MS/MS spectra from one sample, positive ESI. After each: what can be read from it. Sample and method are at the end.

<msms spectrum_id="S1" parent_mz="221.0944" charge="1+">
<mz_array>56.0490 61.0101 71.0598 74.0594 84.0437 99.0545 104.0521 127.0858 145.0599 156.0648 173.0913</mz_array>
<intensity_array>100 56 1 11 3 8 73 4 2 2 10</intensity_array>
<assignment>"C3H6N+" "C2H5S+" "" "C3H8NO+" "" "C4H7N2O+" "C4H10NS+" "" "" "" "C7H13N2O3+"</assignment>
</msms>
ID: Ion C8H17N2O3S+, likely [M+H]+ of C8H16N2O3S; structure open. Likely class: Carboxylic acids and derivatives. tR 2.9 min.
Possible structures for C8H16N2O3S [M+H]+ (probability): H-Met-Ala-OH, CSCCC(N)C(=O)NC(C)C(=O)O: 43% | Alanyl-methionine, CSCCC(NC(=O)C(C)N)C(=O)O: 21% | none of these: 36%

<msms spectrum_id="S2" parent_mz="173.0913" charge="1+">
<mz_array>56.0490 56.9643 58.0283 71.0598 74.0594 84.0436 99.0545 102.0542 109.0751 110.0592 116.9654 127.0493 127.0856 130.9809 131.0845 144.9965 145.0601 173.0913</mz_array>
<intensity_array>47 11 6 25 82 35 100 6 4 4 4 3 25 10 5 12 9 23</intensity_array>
<assignment>"C3H6N+" "" "C2H4NO+" "C3H7N2+" "C3H8NO+" "C4H6NO+" "C4H7N2O+" "C4H8NO2+" "" "" "" "" "C6H11N2O+" "" "" "" "C5H9N2O3+" "C7H13N2O3+ precursor"</assignment>
</msms>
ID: Composition C7H13N2O3+; not identified further. tR 2.9 min.

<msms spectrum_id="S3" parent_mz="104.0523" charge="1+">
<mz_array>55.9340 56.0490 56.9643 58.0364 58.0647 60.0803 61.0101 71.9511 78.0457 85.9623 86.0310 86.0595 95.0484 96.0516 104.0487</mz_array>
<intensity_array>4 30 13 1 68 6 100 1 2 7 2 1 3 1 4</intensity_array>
<assignment>"" "C3H6N+" "" "" "C3H8N+" "C3H10N+" "C2H5S+" "" "" "" "" "" "" "" ""</assignment>
</msms>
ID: Ion C4H10NS+, likely [M+H]+ of C4H9NS; structure open. tR 2.9 min.
Possible structures for C4H9NS [M+H]+ (probability): CSCCC=N (in silico): 15% | 1-(methylsulfanylmethyl)aziridine, CSCN1CC1: 8% | N-(methylsulfanylmethyl)ethenamine, C=CNCSC: 7% | none of these: 70%

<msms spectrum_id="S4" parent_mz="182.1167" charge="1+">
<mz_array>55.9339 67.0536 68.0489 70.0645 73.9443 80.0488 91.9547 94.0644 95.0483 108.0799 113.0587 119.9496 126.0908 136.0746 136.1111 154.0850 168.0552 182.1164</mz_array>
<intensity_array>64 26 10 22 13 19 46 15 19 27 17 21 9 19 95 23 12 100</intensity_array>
<assignment>"" "C5H7+" "C4H6N+" "C4H8N+" "" "C5H6N+" "" "C6H8N+" "C6H7O+" "C7H10N+" "C6H9O2+" "" "C7H12NO+" "C8H10NO+" "C9H14N+" "C8H12NO2+" "" "C10H16NO2+ precursor"</assignment>
</msms>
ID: Composition C10H16NO2+; not identified further. tR 2.9 min.
Possible structures for C10H15NO2 [M+H]+ (probability): 1-(2,5-dihydropyrrol-1-yl)cyclopentane-1-carboxylic acid, O=C(O)C1(N2CC=CC2)CCCC1: 13% | none of these: 87%

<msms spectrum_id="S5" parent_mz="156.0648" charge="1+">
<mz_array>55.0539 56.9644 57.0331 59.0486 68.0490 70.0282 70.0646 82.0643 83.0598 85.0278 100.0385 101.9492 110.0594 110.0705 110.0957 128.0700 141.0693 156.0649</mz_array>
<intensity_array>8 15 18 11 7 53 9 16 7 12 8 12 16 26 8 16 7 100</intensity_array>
<assignment>"C4H7+" "" "C3H5O+" "C3H7O+" "C4H6N+" "C3H4NO+" "C4H8N+" "C5H8N+" "" "C4H5O2+" "C4H6NO2+" "" "C6H8NO+" "" "" "C6H10NO2+" "" "C7H10NO3+ precursor"</assignment>
</msms>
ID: Composition C7H10NO3+; not identified further. tR 2.9 min.
Possible structures for C7H9NO3 [M+H]+ (probability): allomethadione, C=CCN1C(=O)OC(C)C1=O: 10% | none of these: 90%

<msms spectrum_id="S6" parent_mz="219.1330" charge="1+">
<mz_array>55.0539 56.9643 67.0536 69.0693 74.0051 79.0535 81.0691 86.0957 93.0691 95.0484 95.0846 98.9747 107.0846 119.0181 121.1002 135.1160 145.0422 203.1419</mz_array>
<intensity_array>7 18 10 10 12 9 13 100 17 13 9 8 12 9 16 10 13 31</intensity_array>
<assignment>"C4H7+" "" "C5H7+" "C5H9+" "" "C6H7+" "C6H9+" "C5H12N+" "C7H9+" "C6H7O+" "C7H11+" "" "C8H11+" "" "" "" "" ""</assignment>
</msms>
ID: Ion C9H19N2O4+, likely [M+H]+ of C9H18N2O4; structure open. tR 3.0 min.
Possible structures for C9H18N2O4 [M+H]+ (probability): isoleucylserine, CCC(C)C(N)C(=O)NC(CO)C(=O)O: 18% | none of these: 82%

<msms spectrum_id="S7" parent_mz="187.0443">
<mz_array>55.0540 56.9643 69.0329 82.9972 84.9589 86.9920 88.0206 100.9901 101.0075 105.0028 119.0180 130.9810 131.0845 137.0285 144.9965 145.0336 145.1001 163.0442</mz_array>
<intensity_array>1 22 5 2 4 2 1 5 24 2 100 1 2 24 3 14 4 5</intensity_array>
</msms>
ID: Not annotated. tR 3.0 min.

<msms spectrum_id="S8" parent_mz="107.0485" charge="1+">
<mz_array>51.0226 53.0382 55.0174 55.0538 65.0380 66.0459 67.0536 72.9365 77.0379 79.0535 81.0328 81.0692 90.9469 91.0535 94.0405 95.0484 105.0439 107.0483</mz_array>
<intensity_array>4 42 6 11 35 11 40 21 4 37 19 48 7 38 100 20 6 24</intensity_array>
<assignment>"" "C4H5+" "C3H3O+" "" "C5H5+" "" "" "" "" "C6H7+" "C5H5O+" "" "" "" "C6H6O+•" "" "" ""</assignment>
</msms>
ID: Composition C7H7O+; not identified further. May be an in-source fragment. tR 3.1 min.

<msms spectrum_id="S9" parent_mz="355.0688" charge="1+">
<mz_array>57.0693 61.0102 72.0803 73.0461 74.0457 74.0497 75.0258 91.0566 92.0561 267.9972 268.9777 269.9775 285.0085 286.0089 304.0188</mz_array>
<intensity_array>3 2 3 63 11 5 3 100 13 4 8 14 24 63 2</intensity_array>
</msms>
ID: Unknown. tR 3.1 min.

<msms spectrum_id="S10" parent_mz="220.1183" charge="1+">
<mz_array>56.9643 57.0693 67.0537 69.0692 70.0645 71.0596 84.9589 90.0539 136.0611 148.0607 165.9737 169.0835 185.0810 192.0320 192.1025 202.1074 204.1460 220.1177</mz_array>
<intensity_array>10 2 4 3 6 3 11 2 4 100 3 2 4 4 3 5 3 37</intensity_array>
<assignment>"" "" "" "" "C4H8N+" "" "" "" "" "C6H6N5+" "" "" "C10H9N4+" "" "" "C10H12N5+" "" "C10H14N5O+ precursor"</assignment>
</msms>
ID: Composition C10H14N5O+; not identified further. tR 3.2 min.

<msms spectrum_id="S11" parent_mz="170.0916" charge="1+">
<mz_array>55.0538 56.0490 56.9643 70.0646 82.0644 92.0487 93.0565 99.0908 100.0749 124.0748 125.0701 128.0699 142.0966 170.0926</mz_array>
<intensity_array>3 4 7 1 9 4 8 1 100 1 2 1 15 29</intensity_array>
<assignment>"" "C3H6N+" "" "" "C5H8N+" "C6H6N+" "" "" "C5H10NO+" "" "" "" "C6H12N3O+" "C7H12N3O2+ precursor"</assignment>
</msms>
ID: Composition C7H12N3O2+; not identified further. tR 3.3 min.

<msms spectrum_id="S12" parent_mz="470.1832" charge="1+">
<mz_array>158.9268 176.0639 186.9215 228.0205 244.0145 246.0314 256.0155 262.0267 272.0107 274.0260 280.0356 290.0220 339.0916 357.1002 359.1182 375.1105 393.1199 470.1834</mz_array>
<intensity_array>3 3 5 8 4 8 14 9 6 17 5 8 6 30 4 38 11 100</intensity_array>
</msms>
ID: Unknown. tR 3.3 min.

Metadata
Sample origin: Homo sapiens
Instrument: Orbitrap Fusion Lumos
Preparation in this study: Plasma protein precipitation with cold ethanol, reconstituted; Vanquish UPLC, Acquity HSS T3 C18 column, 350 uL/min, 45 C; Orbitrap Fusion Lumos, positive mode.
Material: plasma (NIST RM 8231 suite)
Extract: cold ethanol protein precipitation
Method: C18 HSS T3, positive mode
Group: suite 3 material A
Project: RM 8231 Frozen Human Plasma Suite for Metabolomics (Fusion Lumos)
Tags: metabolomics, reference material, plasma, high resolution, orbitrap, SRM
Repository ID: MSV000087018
